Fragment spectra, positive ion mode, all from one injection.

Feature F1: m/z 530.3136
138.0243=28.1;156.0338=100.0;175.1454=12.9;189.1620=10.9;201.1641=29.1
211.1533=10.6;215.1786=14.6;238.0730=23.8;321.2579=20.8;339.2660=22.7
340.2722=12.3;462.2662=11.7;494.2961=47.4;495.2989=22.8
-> Level 3: related to the [M+H]+ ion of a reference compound, CC(CCC(=O)NC(CCS(=O)(=O)O)C(=O)O)C1CCC2C3C(O)CC4CC(O)CCC4(C)C3CCC12C, with -CO (-27.9949 Da). Ion C27H48NO7S+, neutral C27H47NO7S. The link is tentative. Eluted at 4.6 min.
Annotated peaks: 156.0338 C3H10NO4S+ | 189.1620 C14H21+ | 201.1641 C15H21+ | 211.1533 C13H23S+ | 215.1786 C16H23+ | 339.2660 C24H35O+ (C3H13NO6S lost) | 494.2961 C27H44NO5S+ (2 H2O lost)

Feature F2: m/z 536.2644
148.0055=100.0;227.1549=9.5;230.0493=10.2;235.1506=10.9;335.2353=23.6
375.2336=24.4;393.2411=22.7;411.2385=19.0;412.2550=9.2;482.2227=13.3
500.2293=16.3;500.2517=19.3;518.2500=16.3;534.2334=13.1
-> The ion is C26H43NNaO7S+. Eluted at 4.2 min.
Annotated peaks: 148.0055 C4H6NO3S+ | 230.0493 C9H12NO4S+ | 412.2550 C22H38NO4S+ (C4H5NaO3 lost) | 518.2500 C26H41NNaO6S+ (H2O lost)

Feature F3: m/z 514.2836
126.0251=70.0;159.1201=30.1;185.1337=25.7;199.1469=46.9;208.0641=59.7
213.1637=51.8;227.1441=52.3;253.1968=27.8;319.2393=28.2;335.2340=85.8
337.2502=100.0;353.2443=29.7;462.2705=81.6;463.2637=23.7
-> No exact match. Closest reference: (((3a,7a,14a)-3,7,14-trihydroxy-24-oxocholan-24-yl)amino)ethanesulfonic acid, CC(CCC(=O)NCCS(=O)(=O)O)C1CCC2(O)C3C(O)CC4CC(O)CCC4(C)C3CCC12C ([M+H-H2O]+ 498.2884), shifted by +15.9949 (+O). Ion formula C26H44NO7S+. The link is tentative. Eluted at 4.1 min.
Annotated peaks: 159.1201 C9H19S+ | 185.1337 C14H17+ | 199.1469 C15H19+ | 208.0641 C7H14NO4S+ | 213.1637 C16H21+ | 319.2393 C24H31+ (C2H13NO7S lost) | 335.2340 C24H31O+ (C2H13NO6S lost) | 337.2502 C24H33O+ (C2H11NO6S lost) | 353.2443 C24H33O2+ (C2H11NO5S lost)

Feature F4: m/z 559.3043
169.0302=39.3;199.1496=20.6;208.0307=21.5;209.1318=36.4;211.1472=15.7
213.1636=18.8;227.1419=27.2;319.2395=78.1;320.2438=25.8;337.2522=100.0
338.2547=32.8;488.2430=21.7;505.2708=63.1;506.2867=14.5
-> Ion formula probably C27H47N2O8S+. Eluted at 4.2 min.
Annotated peaks: 169.0302 C8H9O2S+ | 211.1472 C16H19+ | 213.1636 C16H21+ | 227.1419 C16H19O+ | 505.2708 C27H41N2O5S+ (3 H2O lost)

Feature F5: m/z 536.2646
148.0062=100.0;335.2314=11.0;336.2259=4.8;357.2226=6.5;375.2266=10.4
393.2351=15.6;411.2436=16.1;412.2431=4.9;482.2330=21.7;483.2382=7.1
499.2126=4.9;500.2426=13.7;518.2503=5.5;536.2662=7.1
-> C26H43NNaO7S+; most likely C26H43NO7S as [M+Na]+. No structure assigned. Eluted at 4.2 min.
Ranked candidates for C26H43NO7S [M+Na]+: 7-oxo-taurodeoxycholate, CC(CCC(=O)NCCS(=O)(=O)O)C1CCC2C3C(=O)CC4CC(O)CCC4(C)C3CC(O)C12C 30% | CC(CCC(=O)NCCS(=O)(=O)O)C1C=CC2C3C(O)CC4CC(O)CCC4(C)C3(O)CCC12C (in silico) 3% | none of these 67%
Annotated peaks: 148.0062 C4H6NO3S+ | 335.2314 C22H32NaO+ | 518.2503 C26H41NNaO6S+ (H2O lost) | 536.2662 precursor

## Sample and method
Source given for the study: animalia
Mass spectrometer: maXis
Preparation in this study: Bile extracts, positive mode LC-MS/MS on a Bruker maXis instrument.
Sample metadata: method: positive mode LC-MS/MS, maXis; material: bile
Dataset: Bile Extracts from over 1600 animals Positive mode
